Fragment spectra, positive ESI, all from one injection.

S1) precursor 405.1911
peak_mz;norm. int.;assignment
405.1889;999;precursor
387.2223;198;
387.1743;197;
369.2063;197;
327.1588;233;C20H23O4+ (C2H6O3 lost)
171.1166;211;C13H15+
159.1170;237;C12H15+
145.1014;197;
135.0804;222;C9H11O+
133.1012;256;C10H13+
121.1013;249;C9H13+
119.0856;281;C9H11+
109.1012;226;C8H13+
109.0649;191;C7H9O+
107.0856;277;C8H11+
105.0698;206;C8H9+
95.0855;276;C7H11+
93.0700;203;C7H9+
Result: Composition C22H29O7+; not identified further. Estimated probability 0.98. Elutes at 8.7 min.

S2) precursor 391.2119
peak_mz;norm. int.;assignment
391.2116;314;precursor
373.2010;177;C22H29O5+ (H2O lost)
359.1469;112;
355.1904;107;C22H27O4+ (2 H2O lost)
313.1801;127;C20H25O3+ (C2H6O3 lost)
313.1436;130;C19H21O4+ (C3H10O2 lost)
167.0342;122;C8H7O4+
157.1012;113;C12H13+
149.0234;999;C8H5O3+
145.1014;122;
133.1012;111;C10H13+
121.1012;121;C9H13+
119.0856;137;C9H11+
109.0649;104;C7H9O+
107.0856;115;C8H11+
95.0856;128;C7H11+
93.0700;108;C7H9+
81.0700;102;C6H9+
Result: Composition C22H31O6+; not identified further. Estimated probability 1.00. Elutes at 8.6 min.

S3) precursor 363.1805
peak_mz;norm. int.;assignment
363.1795;999;precursor
345.2066;316;
345.1696;458;C20H25O5+ (H2O lost)
331.1539;395;C19H23O5+ (CH4O lost)
317.1751;380;C19H25O4+ (CH2O2 lost)
303.1595;391;C18H23O4+ (C2H4O2 lost)
299.1645;389;C19H23O3+ (CH2O2 + H2O lost)
285.1489;468;C18H21O3+ (C2H6O3 lost)
271.1333;311;C17H19O3+ (C3H8O3 lost)
257.1539;354;C17H21O2+
243.1382;332;C16H19O2+
239.1437;301;C17H19O+
187.1117;285;C13H15O+
157.1012;312;C12H13+
133.1013;306;C10H13+
119.0856;334;C9H11+
107.0855;296;C8H11+
95.0857;314;C7H11+
Result: Likely formula C20H26O6 ([M+H]+, ion C20H27O6+). Estimated probability 0.83. Elutes at 8.6 min.

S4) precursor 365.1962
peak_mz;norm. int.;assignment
365.1961;999;precursor
347.1859;821;C20H27O5+ (H2O lost)
315.1594;592;C19H23O4+ (CH6O2 lost)
301.1799;570;C19H25O3+ (CH2O2 + H2O lost)
287.1646;809;C18H23O3+ (C2H6O3 lost)
273.1489;495;C17H21O3+ (C3H8O3 lost)
269.1541;614;C18H21O2+ (C2H8O4 lost)
227.1075;486;
217.1227;498;C14H17O2+
171.1168;496;C13H15+
159.1169;497;C12H15+
145.1013;543;
135.0806;482;C9H11O+
133.1013;484;C10H13+
121.1013;500;C9H13+
119.0857;639;C9H11+
107.0856;611;C8H11+
95.0856;475;C7H11+
Result: Likely formula C20H28O6 ([M+H]+, ion C20H29O6+). Estimated probability 0.92. Elutes at 8.8 min.

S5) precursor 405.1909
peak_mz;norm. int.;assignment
405.1889;999;precursor
387.2206;229;
341.2122;205;
327.1592;254;C20H23O4+ (C2H6O3 lost)
299.1647;204;C19H23O3+
161.0963;223;C11H13O+
159.1170;228;C12H15+
157.1012;193;C12H13+
149.0962;200;C10H13O+
135.0806;213;C9H11O+
133.1013;198;C10H13+
121.1013;205;C9H13+
119.0856;302;C9H11+
109.0648;217;C7H9O+
107.0855;303;C8H11+
105.0700;191;C8H9+
95.0856;240;C7H11+
93.0700;199;C7H9+
Result: Composition C22H29O7+; not identified further. Estimated probability 0.98. Elutes at 8.6 min.

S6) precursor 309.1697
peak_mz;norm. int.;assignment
309.1701;700;precursor
291.1594;698;C17H23O4+ (H2O lost)
277.1440;914;C16H21O4+ (CH4O lost)
259.1338;590;C16H19O3+ (CH6O2 lost)
249.1485;878;C15H21O3+ (C2H4O2 lost)
231.1386;999;C15H19O2+ (C2H6O3 lost)
217.1228;876;C14H17O2+ (C3H8O3 lost)
203.1432;554;C14H19O+
189.1275;699;C13H17O+
175.1120;689;C12H15O+
171.1168;633;C13H15+
161.0963;616;C11H13O+
147.1168;640;C11H15+
133.1012;539;C10H13+
121.1012;566;C9H13+
119.0856;641;C9H11+
107.0856;682;C8H11+
95.0856;578;C7H11+
Result: Composition C17H25O5+; not identified further. Estimated probability 1.00. Elutes at 8.6 min.

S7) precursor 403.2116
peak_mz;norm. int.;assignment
403.2116;999;precursor
385.2006;469;C23H29O5+ (H2O lost)
367.1906;222;C23H27O4+ (2 H2O lost)
357.2069;224;C22H29O4+ (CH2O2 lost)
339.1950;244;C22H27O3+ (CH2O2 + H2O lost)
325.1800;270;C21H25O3+ (C2H6O3 lost)
173.0962;228;C12H13O+
161.0963;249;C11H13O+
147.0803;225;C10H11O+
145.1013;240;
135.0802;256;C9H11O+
133.1015;225;C10H13+
121.1011;230;C9H13+
119.0856;315;C9H11+
109.1012;249;C8H13+
107.0856;298;C8H11+
95.0856;258;C7H11+
93.0700;313;C7H9+
Result: Composition C23H31O6+; not identified further. Estimated probability 1.00. Elutes at 8.6 min.

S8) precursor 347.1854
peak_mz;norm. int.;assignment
347.1844;999;precursor
329.2120;254;
329.1745;536;C20H25O4+ (H2O lost)
315.1592;273;C19H23O4+ (CH4O lost)
311.1642;240;C20H23O3+ (2 H2O lost)
301.1798;373;C19H25O3+ (CH2O2 lost)
287.1644;312;C18H23O3+ (C2H4O2 lost)
287.1281;290;C17H19O4+ (C3H8O lost)
283.1694;335;C19H23O2+ (CH2O2 + H2O lost)
269.1538;352;C18H21O2+ (C2H6O3 lost)
241.1587;213;C17H21O+
227.1076;231;C15H15O2+
171.1164;232;C13H15+
157.1012;222;C12H13+
145.1011;248;
119.0855;237;C9H11+
107.0855;236;C8H11+
95.0855;261;C7H11+
Result: Composition C20H27O5+; not identified further. Estimated probability 0.99. Elutes at 8.7 min.

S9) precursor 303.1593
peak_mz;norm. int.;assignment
303.1591;999;precursor
285.1854;385;
285.1490;417;C18H21O3+ (H2O lost)
257.1539;366;C17H21O2+ (CH2O2 lost)
243.1382;365;C16H19O2+ (C2H4O2 lost)
229.1225;183;C15H17O2+ (C3H6O2 lost)
225.1276;188;C16H17O+ (C2H6O3 lost)
197.1325;217;C15H17+
183.1166;190;C14H15+
171.1168;187;C13H15+
169.1008;174;C13H13+
159.1168;188;C12H15+
157.1012;207;C12H13+
145.1013;196;
133.1012;195;C10H13+
119.0857;218;C9H11+
107.0857;176;C8H11+
95.0855;184;C7H11+
Result: Composition C18H23O4+; not identified further. Estimated probability 1.00. Elutes at 8.6 min.

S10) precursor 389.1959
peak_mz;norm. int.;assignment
389.1951;999;precursor
371.2229;166;
371.1848;306;C22H27O5+ (H2O lost)
357.1703;226;C21H25O5+ (CH4O lost)
343.1906;168;C21H27O4+ (CH2O2 lost)
329.1756;161;C20H25O4+ (C2H4O2 lost)
311.1647;204;C20H23O3+ (C2H6O3 lost)
173.0960;141;C12H13O+
145.1012;167;
135.0806;149;C9H11O+
133.1012;176;C10H13+
121.1013;164;C9H13+
119.0857;175;C9H11+
109.1013;160;C8H13+
107.0855;192;C8H11+
105.0700;157;C8H9+
95.0856;191;C7H11+
93.0699;159;C7H9+
Result: Composition C22H29O6+; not identified further. Estimated probability 1.00. Elutes at 8.6 min.

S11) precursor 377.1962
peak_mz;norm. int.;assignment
377.1948;999;precursor
359.1856;679;C21H27O5+ (H2O lost)
345.1701;553;C20H25O5+ (CH4O lost)
331.1905;388;C20H27O4+ (CH2O2 lost)
327.1591;430;C20H23O4+ (CH6O2 lost)
317.1752;439;C19H25O4+ (C2H4O2 lost)
313.1803;350;C20H25O3+ (CH2O2 + H2O lost)
299.1646;603;C19H23O3+ (C2H6O3 lost)
281.1537;392;C19H21O2+ (C2H8O4 lost)
271.1697;358;C18H23O2+
239.1437;348;C17H19O+
171.1169;336;C13H15+
161.0964;334;C11H13O+
157.1014;339;C12H13+
133.1012;378;C10H13+
119.0857;357;C9H11+
107.0855;364;C8H11+
95.0856;331;C7H11+
Result: Composition C21H29O6+; not identified further. Estimated probability 1.00. Elutes at 8.6 min.

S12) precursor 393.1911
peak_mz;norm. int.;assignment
393.1900;999;precursor
375.1800;601;C21H27O6+ (H2O lost)
361.1644;507;C20H25O6+ (CH4O lost)
315.1592;554;C19H23O4+ (C2H6O3 lost)
269.1541;444;C18H21O2+
255.1386;466;C17H19O2+
173.0963;398;C12H13O+
159.1170;414;C12H15+
157.1015;409;C12H13+
149.0961;399;C10H13O+
145.1013;459;
133.1012;423;C10H13+
121.1012;510;C9H13+
119.0858;429;C9H11+
109.0650;433;C7H9O+
107.0857;493;C8H11+
95.0856;450;C7H11+
81.0701;410;C6H9+
Result: Likely formula C21H28O7 ([M+H]+, ion C21H29O7+). Estimated probability 0.85. Elutes at 8.6 min.

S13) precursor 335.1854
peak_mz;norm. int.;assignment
335.1844;999;precursor
317.2117;368;
317.1748;680;C19H25O4+ (H2O lost)
303.1595;445;C18H23O4+ (CH4O lost)
299.1645;318;C19H23O3+ (2 H2O lost)
289.1800;403;C18H25O3+ (CH2O2 lost)
275.1644;482;C17H23O3+ (C2H4O2 lost)
275.1282;310;C16H19O4+ (C3H8O lost)
271.1697;429;C18H23O2+ (CH2O2 + H2O lost)
257.1537;475;C17H21O2+ (C2H6O3 lost)
243.1384;306;C16H19O2+ (C3H8O3 lost)
215.1072;350;C14H15O2+
159.1171;321;C12H15+
145.1014;399;
121.1012;313;C9H13+
119.0857;331;C9H11+
107.0857;344;C8H11+
95.0856;332;C7H11+
Result: Composition C19H27O5+; not identified further. Estimated probability 1.00. Elutes at 8.6 min.

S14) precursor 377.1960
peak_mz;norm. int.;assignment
377.1952;999;precursor
359.1856;520;C21H27O5+ (H2O lost)
345.1702;526;C20H25O5+ (CH4O lost)
331.1909;348;C20H27O4+ (CH2O2 lost)
327.1595;361;C20H23O4+ (CH6O2 lost)
317.1754;326;C19H25O4+ (C2H4O2 lost)
313.1799;314;C20H25O3+ (CH2O2 + H2O lost)
303.1595;385;C18H23O4+ (C3H6O2 lost)
299.1643;509;C19H23O3+ (C2H6O3 lost)
285.1486;366;C18H21O3+ (C3H8O3 lost)
281.1540;351;C19H21O2+ (C2H8O4 lost)
271.1696;326;C18H23O2+
257.1538;297;C17H21O2+
171.1168;306;C13H15+
133.1013;356;C10H13+
121.1012;293;C9H13+
119.0856;302;C9H11+
107.0856;398;C8H11+
Result: Composition C21H29O6+; not identified further. Estimated probability 1.00. Elutes at 8.6 min.
Possible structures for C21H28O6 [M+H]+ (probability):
picrasin B, COC1=C(C)C2CC(=O)OC3CC4C(C)CC(O)C(=O)C4(C)C(C1=O)C32C, p=13%
not listed, p=87%

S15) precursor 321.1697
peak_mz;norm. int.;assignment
321.1687;999;precursor
303.1956;496;
303.1594;624;C18H23O4+ (H2O lost)
289.1435;453;C17H21O4+ (CH4O lost)
275.1646;476;C17H23O3+ (CH2O2 lost)
261.1487;576;C16H21O3+ (C2H4O2 lost)
257.1537;377;C17H21O2+ (CH2O2 + H2O lost)
243.1384;577;C16H19O2+ (C2H6O3 lost)
229.1227;405;C15H17O2+ (C3H8O3 lost)
215.1432;404;C15H19O+
201.1276;444;C14H17O+
201.0909;422;C13H13O2+
187.1118;415;C13H15O+
145.1013;381;
133.1013;388;C10H13+
119.0855;379;C9H11+
107.0856;588;C8H11+
95.0856;340;C7H11+
Result: Likely formula C18H24O5 ([M+H]+, ion C18H25O5+). Estimated probability 0.87. Elutes at 8.6 min.

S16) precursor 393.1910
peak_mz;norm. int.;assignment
393.1901;999;precursor
375.1796;363;C21H27O6+ (H2O lost)
361.1643;362;C20H25O6+ (CH4O lost)
333.1699;399;C19H25O5+ (C2H4O2 lost)
315.1591;581;C19H23O4+ (C2H6O3 lost)
301.1438;382;C18H21O4+ (C3H8O3 lost)
269.1538;357;C18H21O2+
255.1385;449;C17H19O2+
241.1228;345;C16H17O2+
213.1277;358;C15H17O+
171.1172;362;C13H15+
157.1013;357;C12H13+
145.1012;389;
121.1013;375;C9H13+
119.0857;404;C9H11+
109.0648;374;C7H9O+
107.0856;384;C8H11+
95.0855;452;C7H11+
Result: Likely formula C21H28O7 ([M+H]+, ion C21H29O7+). Estimated probability 0.86. Elutes at 8.5 min.

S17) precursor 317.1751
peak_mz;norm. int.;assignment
317.1751;999;precursor
299.2007;232;
299.1645;427;C19H23O3+ (H2O lost)
285.1491;198;C18H21O3+ (CH4O lost)
271.1695;375;C18H23O2+ (CH2O2 lost)
257.1539;355;C17H21O2+ (C2H4O2 lost)
257.1177;252;C16H17O3+ (C3H8O lost)
243.1379;207;C16H19O2+ (C3H6O2 lost)
239.1436;195;C17H19O+ (C2H6O3 lost)
211.1483;184;C16H19+
211.1124;184;C15H15O+
197.1327;189;C15H17+
183.1171;201;C14H15+
171.1172;207;C13H15+
157.1014;186;C12H13+
133.1012;180;C10H13+
119.0855;204;C9H11+
107.0856;179;C8H11+
Result: Composition C19H25O4+; not identified further. Estimated probability 1.00. Elutes at 8.7 min.

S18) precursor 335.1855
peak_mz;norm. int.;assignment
335.1848;999;precursor
317.2116;380;
317.1747;658;C19H25O4+ (H2O lost)
303.1595;592;C18H23O4+ (CH4O lost)
299.2006;329;
289.1801;445;C18H25O3+ (CH2O2 lost)
275.1645;375;C17H23O3+ (C2H4O2 lost)
271.1698;369;C18H23O2+ (CH2O2 + H2O lost)
257.1538;527;C17H21O2+ (C2H6O3 lost)
243.1384;343;C16H19O2+ (C3H8O3 lost)
233.1173;712;C14H17O3+
159.1169;383;C12H15+
145.1012;348;
133.1012;380;C10H13+
119.0856;370;C9H11+
109.1013;340;C8H13+
107.0856;379;C8H11+
95.0856;320;C7H11+
Result: Composition C19H27O5+; not identified further. Estimated probability 1.00. Elutes at 8.7 min.

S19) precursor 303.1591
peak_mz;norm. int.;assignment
303.1590;999;precursor
285.1855;371;
285.1489;419;C18H21O3+ (H2O lost)
257.1539;296;C17H21O2+ (CH2O2 lost)
243.1377;303;C16H19O2+ (C2H4O2 lost)
225.1277;170;C16H17O+ (C2H6O3 lost)
215.1433;163;C15H19O+ (C3H4O3 lost)
201.0909;158;C13H13O2+
197.1326;228;C15H17+
187.1118;150;C13H15O+
183.1167;158;C14H15+
171.1169;187;C13H15+
159.1171;170;C12H15+
157.1013;176;C12H13+
145.1013;172;
133.1012;200;C10H13+
119.0857;160;C9H11+
95.0856;212;C7H11+
Result: Composition C18H23O4+; not identified further. Estimated probability 1.00. Elutes at 8.7 min.

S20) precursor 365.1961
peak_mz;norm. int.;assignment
365.1964;773;precursor
347.1852;999;C20H27O5+ (H2O lost)
333.1700;505;C19H25O5+ (CH4O lost)
315.1590;553;C19H23O4+ (CH6O2 lost)
305.1750;504;C18H25O4+ (C2H4O2 lost)
301.1800;585;C19H25O3+ (CH2O2 + H2O lost)
287.1645;794;C18H23O3+ (C2H6O3 lost)
269.1539;575;C18H21O2+ (C2H8O4 lost)
185.1325;467;C14H17+
159.1170;539;C12H15+
157.1013;490;C12H13+
145.1015;470;
133.1011;527;C10H13+
125.0962;556;C8H13O+
121.1013;520;C9H13+
119.0856;596;C9H11+
107.0856;798;C8H11+
95.0856;535;C7H11+
Result: Likely formula C20H28O6 ([M+H]+, ion C20H29O6+). Estimated probability 0.94. Elutes at 8.6 min.

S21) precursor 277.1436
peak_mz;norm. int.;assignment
277.1433;999;precursor
259.1696;343;
259.1331;303;C16H19O3+ (H2O lost)
245.1171;368;C15H17O3+ (CH4O lost)
231.1383;327;C15H19O2+ (CH2O2 lost)
217.1227;760;C14H17O2+ (C2H4O2 lost)
217.0875;209;
203.1069;265;C13H15O2+ (C3H6O2 lost)
199.1120;301;C14H15O+ (C2H6O3 lost)
193.0497;870;C10H9O4+ (C6H12 lost)
189.1272;199;C13H17O+ (C3H4O3 lost)
175.1117;225;C12H15O+
171.1382;335;
171.1170;304;C13H15+
161.0962;184;C11H13O+
157.1012;244;C12H13+
143.0857;194;C11H11+
119.0856;185;C9H11+
Result: Composition C16H21O4+; not identified further. Estimated probability 0.99. Elutes at 8.7 min.

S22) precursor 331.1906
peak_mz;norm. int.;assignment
331.1903;999;precursor
313.1802;307;C20H25O3+ (H2O lost)
313.1439;167;
299.1291;104;
285.1853;242;C19H25O2+ (CH2O2 lost)
285.1493;115;C18H21O3+ (C2H6O lost)
271.1696;130;C18H23O2+ (C2H4O2 lost)
271.1339;160;C17H19O3+ (C3H8O lost)
267.1747;140;C19H23O+ (CH2O2 + H2O lost)
253.1228;119;C17H17O2+ (C3H10O2 lost)
243.1381;113;C16H19O2+ (C4H8O2 lost)
225.1280;129;C16H17O+
211.1124;119;C15H15O+
203.1067;192;C13H15O2+
171.1168;105;C13H15+
157.1014;112;C12H13+
119.0856;113;C9H11+
95.0856;104;C7H11+
Result: Composition C20H27O4+; not identified further. Estimated probability 1.00. Elutes at 8.7 min.

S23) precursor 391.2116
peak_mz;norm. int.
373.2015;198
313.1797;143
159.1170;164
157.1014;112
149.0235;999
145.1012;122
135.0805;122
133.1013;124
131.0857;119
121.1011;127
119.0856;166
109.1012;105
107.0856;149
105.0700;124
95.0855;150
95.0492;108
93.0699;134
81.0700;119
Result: No confident match or formula. Elutes at 8.7 min.

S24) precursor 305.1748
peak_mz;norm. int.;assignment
305.1746;999;precursor
287.2007;310;
287.1646;639;C18H23O3+ (H2O lost)
259.1697;467;C17H23O2+ (CH2O2 lost)
245.1539;366;C16H21O2+ (C2H4O2 lost)
245.1176;326;C15H17O3+ (C3H8O lost)
227.1432;256;C16H19O+ (C2H6O3 lost)
227.1073;248;C15H15O2+ (C3H10O2 lost)
199.1119;240;C14H15O+
185.1326;262;C14H17+
171.1169;305;C13H15+
159.1171;290;C12H15+
157.1015;294;C12H13+
145.1012;249;
121.1013;249;C9H13+
119.0856;281;C9H11+
107.0857;246;C8H11+
95.0855;240;C7H11+
Result: Composition C18H25O4+; not identified further. Estimated probability 1.00. Elutes at 8.6 min.

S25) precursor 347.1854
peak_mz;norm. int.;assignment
347.1848;999;precursor
329.1750;449;C20H25O4+ (H2O lost)
315.1599;180;C19H23O4+ (CH4O lost)
311.1642;175;C20H23O3+ (2 H2O lost)
301.1797;322;C19H25O3+ (CH2O2 lost)
287.1644;276;C18H23O3+ (C2H4O2 lost)
283.1694;237;C19H23O2+ (CH2O2 + H2O lost)
269.1541;246;C18H21O2+ (C2H6O3 lost)
241.1595;192;C17H21O+
229.1224;177;C15H17O2+
199.1117;179;C14H15O+
171.1168;191;C13H15+
159.1171;249;C12H15+
145.1013;173;
121.1011;211;C9H13+
119.0856;173;C9H11+
107.0856;197;C8H11+
95.0856;191;C7H11+
Result: Composition C20H27O5+; not identified further. Estimated probability 1.00. Elutes at 8.6 min.

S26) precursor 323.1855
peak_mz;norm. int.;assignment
323.1857;689;precursor
305.1750;960;C18H25O4+ (H2O lost)
291.1592;608;C17H23O4+ (CH4O lost)
259.1696;625;C17H23O2+ (CH2O2 + H2O lost)
245.1540;999;C16H21O2+ (C2H6O3 lost)
245.1175;609;C15H17O3+ (C3H10O2 lost)
231.1381;716;C15H19O2+ (C3H8O3 lost)
231.1021;658;
217.1229;655;C14H17O2+
203.1067;681;C13H15O2+
171.1170;588;C13H15+
159.1170;643;C12H15+
157.1011;625;C12H13+
133.1011;622;C10H13+
121.1013;616;C9H13+
119.0856;675;C9H11+
107.0855;614;C8H11+
95.0856;618;C7H11+
Result: Composition C18H27O5+; not identified further. Estimated probability 1.00. Elutes at 8.7 min.

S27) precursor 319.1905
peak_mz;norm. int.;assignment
319.1895;999;precursor
301.1791;717;C19H25O3+ (H2O lost)
301.1427;464;
273.1842;560;C18H25O2+ (CH2O2 lost)
273.1481;357;C17H21O3+ (C2H6O lost)
259.1687;332;C17H23O2+ (C2H4O2 lost)
259.1324;493;C16H19O3+ (C3H8O lost)
241.1230;346;C16H17O2+ (C3H10O2 lost)
213.1280;329;C15H17O+
199.1118;376;C14H15O+
185.1326;312;C14H17+
171.1168;334;C13H15+
159.1170;327;C12H15+
157.1012;373;C12H13+
145.1014;323;
133.1013;328;C10H13+
119.0857;345;C9H11+
107.0855;346;C8H11+
Result: Composition C19H27O4+; not identified further. Estimated probability 1.00. Elutes at 8.7 min.

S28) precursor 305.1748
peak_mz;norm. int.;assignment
305.1745;999;precursor
287.2004;219;
287.1646;529;C18H23O3+ (H2O lost)
259.1698;477;C17H23O2+ (CH2O2 lost)
245.1541;354;C16H21O2+ (C2H4O2 lost)
245.1176;296;C15H17O3+ (C3H8O lost)
241.1593;220;C17H21O+ (CH2O2 + H2O lost)
227.1433;259;C16H19O+ (C2H6O3 lost)
203.1068;230;C13H15O2+
199.1118;207;C14H15O+
185.1327;231;C14H17+
171.1168;235;C13H15+
159.1170;258;C12H15+
157.1012;273;C12H13+
145.1013;214;
133.1013;216;C10H13+
107.0856;257;C8H11+
95.0856;212;C7H11+
Result: Composition C18H25O4+; not identified further. Estimated probability 1.00. Elutes at 8.7 min.

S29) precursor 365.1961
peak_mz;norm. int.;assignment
365.1962;999;precursor
347.1857;834;C20H27O5+ (H2O lost)
329.1748;510;C20H25O4+ (2 H2O lost)
315.1591;545;C19H23O4+ (CH6O2 lost)
301.1801;608;C19H25O3+ (CH2O2 + H2O lost)
287.1644;747;C18H23O3+ (C2H6O3 lost)
273.1489;519;C17H21O3+ (C3H8O3 lost)
269.1537;596;C18H21O2+ (C2H8O4 lost)
185.1325;517;C14H17+
173.0961;508;C12H13O+
159.1169;516;C12H15+
157.1012;518;C12H13+
145.1013;533;
133.1012;554;C10H13+
121.1013;525;C9H13+
119.0855;603;C9H11+
107.0856;704;C8H11+
95.0857;510;C7H11+
Result: Likely formula C20H28O6 ([M+H]+, ion C20H29O6+). Estimated probability 0.93. Elutes at 8.5 min.

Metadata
Source given for the study: environmental samples
MS platform: Q Exactive
Sample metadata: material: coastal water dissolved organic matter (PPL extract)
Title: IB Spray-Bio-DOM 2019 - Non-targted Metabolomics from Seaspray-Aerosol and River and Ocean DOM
